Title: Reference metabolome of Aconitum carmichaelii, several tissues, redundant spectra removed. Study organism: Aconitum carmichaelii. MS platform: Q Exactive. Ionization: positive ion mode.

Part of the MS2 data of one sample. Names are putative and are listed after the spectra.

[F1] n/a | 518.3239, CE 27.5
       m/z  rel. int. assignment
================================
    60.082      0.070  C3H10N+
    71.074      0.037
    86.097      0.338  C5H12N+
    98.985      0.036
   104.107      0.029
   125.000      0.249 C2H6O4P+
   184.073      1.000 C5H15NO4P+
[F2] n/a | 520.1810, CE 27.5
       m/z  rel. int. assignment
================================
    58.066      0.124   C3H8N+
    69.034      0.169   C4H5O+
    73.029      0.030
    81.034      0.134   C5H5O+
    85.029      0.167  C4H5O2+
    91.055      0.041    C7H7+
    95.049      0.026
    97.029      0.098  C5H5O2+
    99.045      0.044  C5H7O2+
   105.070      0.029
   107.049      1.000   C7H7O+
   109.029      0.129  C6H5O2+
   115.054      0.075    C9H7+
   121.065      0.032
   123.044      0.128  C7H7O2+
   127.039      0.119  C6H7O3+
   143.049      0.132  C10H7O+
   145.065      0.100  C10H9O+
   149.060      0.032
   161.059      0.266 C10H9O2+
   164.070      0.082 C9H10NO2+
   187.060      0.076 C8H11O5+
   209.096      0.039
   237.091      0.058 C16H13O2+
   238.062      0.032
   253.086      0.038
   255.101      0.302 C16H15O3+
   272.128      0.568 C16H18NO3+
   281.081      0.132 C17H13O4+
   295.095      0.034
   298.083      0.058
   313.106      0.028
   342.242      0.163
   434.184      0.040
   476.191      0.341 C24H30NO9+ (loss of CO2)
   520.183      0.448 C25H30NO11+ precursor
[F3] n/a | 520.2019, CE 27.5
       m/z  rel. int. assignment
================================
    57.034      0.059   C3H5O+
    69.034      0.236   C4H5O+
    79.055      0.030
    85.029      0.132  C4H5O2+
    87.045      0.119  C4H7O2+
    95.050      0.047   C6H7O+
    97.029      0.140  C5H5O2+
   105.034      1.000   C7H5O+
   115.039      0.164  C5H7O3+
   123.044      0.228  C7H7O2+
   127.039      0.022
   133.049      0.173  C5H9O4+
   145.049      0.021
   150.076      0.036
   191.070      0.241 C11H11O3+
   209.080      0.310 C11H13O4+
[F4] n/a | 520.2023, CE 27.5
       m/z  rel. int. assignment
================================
    57.034      0.039
    57.071      0.070    C4H9+
    58.066      0.034
    61.029      0.035
    69.034      1.000   C4H5O+
    70.009      0.033
    81.034      0.031
    81.070      0.042    C6H9+
    85.029      0.115  C4H5O2+
    87.045      0.067  C4H7O2+
    91.054      0.027
    95.050      0.054   C6H7O+
    97.029      0.144  C5H5O2+
   105.034      0.767   C7H5O+
   109.028      0.157  C6H5O2+
   115.039      0.078  C5H7O3+
   123.044      0.032
   123.117      0.038
   127.039      0.138  C6H7O3+
   133.049      0.061  C5H9O4+
   133.101      0.027
   149.096      0.076 C10H13O+
   150.075      0.038
   153.054      0.065  C8H9O3+
   173.132      0.028
   191.070      0.214 C11H11O3+
   191.143      0.126 C13H19O+
   195.065      0.089 C10H11O4+
   209.081      0.041 C11H13O4+
   213.075      0.049 C10H13O5+
   231.086      0.940 C10H15O6+
   322.216      0.028
   340.227      0.033
   353.123      0.047 C17H21O8+
   373.179      0.028
   502.316      0.404
[F5] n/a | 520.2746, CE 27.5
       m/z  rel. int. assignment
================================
    57.034      0.051   C3H5O+
    69.034      0.276   C4H5O+
    73.029      0.113  C3H5O2+
    79.055      0.053    C6H7+
    81.071      0.053    C6H9+
    85.029      0.114  C4H5O2+
    91.055      0.180    C7H7+
    93.070      0.049    C7H9+
    95.086      0.053   C7H11+
    97.029      0.118  C5H5O2+
    99.045      0.070  C5H7O2+
   105.034      0.238   C7H5O+
   105.070      0.232    C8H9+
   107.086      0.095   C8H11+
   117.070      0.057    C9H9+
   119.086      0.244   C9H11+
   121.101      0.049   C9H13+
   127.039      0.063  C6H7O3+
   131.086      0.327  C10H11+
   133.049      0.050  C5H9O4+
   133.101      0.125  C10H13+
   135.080      0.388  C9H11O+
   143.086      0.167  C11H11+
   145.050      0.060  C6H9O4+
   145.101      0.161  C11H13+
   156.093      0.048
   158.109      0.172 C12H14+•
   161.133      0.049  C12H17+
   171.117      0.127  C13H15+
   173.132      1.000  C13H17+
   175.149      0.050  C13H19+
   191.070      0.077 C11H11O3+
   191.143      0.177 C13H19O+
   209.153      0.092 C13H21O2+
   231.086      0.114 C10H15O6+
   305.175      0.123

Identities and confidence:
F1 (518.3239): Lipid: LPC 18:3 (C26H48NO7P, [M+H]+). The chain is known only by its carbons and double bonds.
F2 (520.1810): C25H30NO11+; most likely C25H29NO11 as [M+H]+. No structure assigned. Class: Isoquinolines and derivatives.
F3 (520.2019): C22H34NO13+; most likely C22H30O13 as [M+NH4]+. No structure assigned.
F4 (520.2023): Ion formula probably C22H34NO13+.
F5 (520.2746): C24H42NO11+; most likely C24H38O11 as [M+NH4]+. No structure assigned.
